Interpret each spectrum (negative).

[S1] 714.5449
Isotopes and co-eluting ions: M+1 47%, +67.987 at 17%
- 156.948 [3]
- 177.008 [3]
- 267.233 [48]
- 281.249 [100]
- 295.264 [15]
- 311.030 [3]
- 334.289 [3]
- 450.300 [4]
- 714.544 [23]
Likely formula C40H78NO7P ([M-H]-, ion C40H77NO7P-). It comes off at 660 s. CE 25.
Assigned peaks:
- 267.233: C17H31O2-
- 281.249: C18H33O2-
- 295.264: C19H35O2-
- 714.544: precursor

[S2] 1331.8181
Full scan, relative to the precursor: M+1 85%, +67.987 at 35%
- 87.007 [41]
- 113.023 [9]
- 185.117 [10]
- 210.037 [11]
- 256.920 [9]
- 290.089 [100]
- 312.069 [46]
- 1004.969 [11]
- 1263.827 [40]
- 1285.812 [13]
The ion is C66H120N2NaO23-. This ion alone may not settle the call. It comes off at 661 s. CE 25.
Assigned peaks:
- 87.007: CH4NaO3-
- 185.117: C10H17O3-
- 290.089: C11H16NO8-
- 1285.812: C65H118N2NaO21- (CH2O2 lost)

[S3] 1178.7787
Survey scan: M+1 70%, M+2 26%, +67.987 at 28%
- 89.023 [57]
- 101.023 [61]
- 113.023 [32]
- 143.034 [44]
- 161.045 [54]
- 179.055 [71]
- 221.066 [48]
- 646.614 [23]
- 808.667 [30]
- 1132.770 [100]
The ion is C61H112NO20-. It comes off at 673 s. CE 25.
Assigned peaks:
- 143.034: C6H7O4-
- 161.045: C6H9O5-
- 179.055: C6H11O6-
- 221.066: C8H13O7-
- 808.667: C48H90NO8-
- 1132.770: C60H110NO18- (CH2O2 lost)

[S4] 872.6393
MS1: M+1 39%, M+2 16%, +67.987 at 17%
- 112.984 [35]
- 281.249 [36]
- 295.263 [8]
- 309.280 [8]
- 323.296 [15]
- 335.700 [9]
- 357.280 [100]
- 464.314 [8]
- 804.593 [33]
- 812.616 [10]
Lipid: PC 39:2 (C47H90NO8P, [M+HCOO]-). It comes off at 676 s. CE 25.
Assigned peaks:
- 281.249: C18H33O2-
- 295.263: C19H35O2-
- 309.280: C20H37O2-
- 323.296: C21H39O2-
- 357.280: C24H37O2-
- 464.314: C23H47NO6P-
- 804.593: C47H83NO7P- (CH8O3 lost)
- 812.616: C46H87NO8P- (C2H4O2 lost)

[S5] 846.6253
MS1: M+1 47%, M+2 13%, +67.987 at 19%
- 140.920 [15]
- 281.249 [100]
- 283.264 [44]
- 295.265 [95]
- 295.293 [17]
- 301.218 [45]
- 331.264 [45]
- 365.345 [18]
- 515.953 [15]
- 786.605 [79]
PC 18:0_19:1, C45H88NO8P, [M+HCOO]-; phosphatidylcholine by its class-specific fragments. It comes off at 677 s. CE 25.
Assigned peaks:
- 281.249: C18H33O2-
- 283.264: C18H35O2-
- 295.265: C19H35O2-
- 301.218: C20H29O2-
- 331.264: C22H35O2-

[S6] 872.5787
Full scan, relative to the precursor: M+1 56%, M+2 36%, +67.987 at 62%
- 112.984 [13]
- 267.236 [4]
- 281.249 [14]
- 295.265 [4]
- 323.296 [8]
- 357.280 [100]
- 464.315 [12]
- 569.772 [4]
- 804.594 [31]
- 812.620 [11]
Lipid PE O-42:6 (C47H84NO7P, [M-H+HCOONa]-); chains and positions are not fixed. This ion alone may not settle the call. It comes off at 677 s. CE 25.
Assigned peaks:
- 281.249: C18H33O2-
- 323.296: C21H39O2-
- 357.280: C24H37O2-

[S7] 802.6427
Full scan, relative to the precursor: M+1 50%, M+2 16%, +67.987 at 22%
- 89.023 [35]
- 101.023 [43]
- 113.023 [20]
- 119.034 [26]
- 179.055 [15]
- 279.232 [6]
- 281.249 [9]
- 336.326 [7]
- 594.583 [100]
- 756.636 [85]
The ion is C45H88NO10-. Class: Sphingolipids. It comes off at 678 s. CE 25.
Assigned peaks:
- 179.055: C6H11O6-
- 281.249: C18H33O2-
- 594.583: C38H76NO3-
- 756.636: C44H86NO8- (CH2O2 lost)

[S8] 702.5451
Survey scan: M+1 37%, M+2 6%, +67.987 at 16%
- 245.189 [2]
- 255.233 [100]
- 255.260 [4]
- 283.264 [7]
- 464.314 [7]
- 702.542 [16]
The ion is C39H77NO7P-. It comes off at 683 s. CE 25.
Assigned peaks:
- 255.233: C16H31O2-
- 283.264: C18H35O2-
- 464.314: C23H47NO6P-
- 702.542: precursor

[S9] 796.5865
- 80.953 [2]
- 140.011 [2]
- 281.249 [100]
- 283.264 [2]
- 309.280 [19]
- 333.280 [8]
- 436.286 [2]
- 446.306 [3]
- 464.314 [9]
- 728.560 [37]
Likely formula C45H84NO8P ([M-H]-, ion C45H83NO8P-). Class: Glycerophospholipids. It comes off at 688 s. CE 25.
Assigned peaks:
- 281.249: C18H33O2-
- 309.280: C20H37O2-
- 333.280: C22H37O2-
- 464.314: C23H47NO6P-
- 728.560: C41H79NO7P- (C4H4O lost)

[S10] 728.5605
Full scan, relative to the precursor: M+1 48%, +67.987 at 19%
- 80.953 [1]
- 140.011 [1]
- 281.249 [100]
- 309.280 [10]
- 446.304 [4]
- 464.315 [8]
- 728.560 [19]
The ion is C41H79NO7P-. Class: Glycerophospholipids. It comes off at 689 s. CE 25.
Assigned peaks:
- 281.249: C18H33O2-
- 309.280: C20H37O2-
- 464.315: C23H47NO6P-
- 728.560: precursor

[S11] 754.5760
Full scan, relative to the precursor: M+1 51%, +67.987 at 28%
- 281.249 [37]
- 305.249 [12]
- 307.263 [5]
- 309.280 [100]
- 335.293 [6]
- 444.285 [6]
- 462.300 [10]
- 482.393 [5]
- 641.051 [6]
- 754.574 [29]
Likely formula C43H82NO7P ([M-H]-, ion C43H81NO7P-). Class: Glycerophospholipids. It comes off at 693 s. CE 25.
Assigned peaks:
- 281.249: C18H33O2-
- 305.249: C20H33O2-
- 307.263: C20H35O2-
- 309.280: C20H37O2-
- 462.300: C23H45NO6P-
- 754.574: precursor

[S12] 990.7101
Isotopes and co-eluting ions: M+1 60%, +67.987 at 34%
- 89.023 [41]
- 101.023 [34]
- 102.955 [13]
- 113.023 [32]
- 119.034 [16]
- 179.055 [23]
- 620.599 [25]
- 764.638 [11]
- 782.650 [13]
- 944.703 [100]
The ion is C53H100NO15-. Class: Sphingolipids. It comes off at 695 s. CE 25.
Assigned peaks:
- 179.055: C6H11O6-
- 620.599: C40H78NO3-
- 782.650: C46H88NO8-
- 944.703: C52H98NO13- (CH2O2 lost)

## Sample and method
Organism: Homo sapiens
MS platform: Thermo Q Exactive Orbitrap
This injection: blank injection
Method: negative ion mode
Genotype: control shRNA (shNC)
Material: renal cancer cells
Medium: DMEM with 10% fetal bovine serum
Extract: methanol-chloroform lipid extraction
Strain: RCC4
Title: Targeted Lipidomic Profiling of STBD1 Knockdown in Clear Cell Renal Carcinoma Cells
